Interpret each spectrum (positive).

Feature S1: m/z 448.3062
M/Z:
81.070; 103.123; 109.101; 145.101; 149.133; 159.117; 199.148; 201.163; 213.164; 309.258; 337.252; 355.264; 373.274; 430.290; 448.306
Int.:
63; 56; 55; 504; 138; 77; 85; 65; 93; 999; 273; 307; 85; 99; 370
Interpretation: Composition C26H42NO5+; not identified further. RT = 4.8 min.
Annotated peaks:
  448.306: C26H42NO5+ (precursor)
  373.274: C24H37O3+ (loss of C2H5NO2)
  355.264: C24H35O2+ (loss of C2H7NO3)
  337.252: C24H33O+
  309.258: C23H33+
  213.164: C16H21+
  201.163: C15H21+
  199.148: C15H19+
  159.117: C12H15+
  149.133: C11H17+
  145.101: C11H13+
  109.101: C8H13+
  81.070: C6H9+

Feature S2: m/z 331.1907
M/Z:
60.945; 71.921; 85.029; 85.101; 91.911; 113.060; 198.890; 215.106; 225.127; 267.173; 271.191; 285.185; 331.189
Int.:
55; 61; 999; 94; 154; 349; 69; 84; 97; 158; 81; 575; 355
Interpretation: Composition C20H27O4+; not identified further. RT = 4.9 min.
Annotated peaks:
  331.189: C20H27O4+ (precursor)
  285.185: C19H25O2+ (loss of CH2O2)
  225.127: C16H17O+
  215.106: C14H15O2+
  113.060: C6H9O2+
  85.101: C6H13+
  85.029: C4H5O2+

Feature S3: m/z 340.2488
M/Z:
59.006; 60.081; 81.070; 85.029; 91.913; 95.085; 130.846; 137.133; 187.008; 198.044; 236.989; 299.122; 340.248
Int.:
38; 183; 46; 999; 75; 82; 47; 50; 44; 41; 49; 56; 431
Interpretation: Composition C19H34NO4+; not identified further. RT = 4.8 min.
Annotated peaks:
  340.248: C19H34NO4+ (precursor)
  137.133: C10H17+
  95.085: C7H11+
  85.029: C4H5O2+
  81.070: C6H9+
  60.081: C3H10N+

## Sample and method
Organism: Homo sapiens
MS platform: Q Exactive
Study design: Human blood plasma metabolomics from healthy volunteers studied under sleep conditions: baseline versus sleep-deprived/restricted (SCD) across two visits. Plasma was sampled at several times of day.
Clinical group: healthy baseline
Extract: methanol-water (4:1)
Method: C18 positive mode Q Exactive
Sampling clock time: 8:05
Time: Visit1
Material: blood plasma
Data set: ONR Primary - Human-Plasma
MassIVE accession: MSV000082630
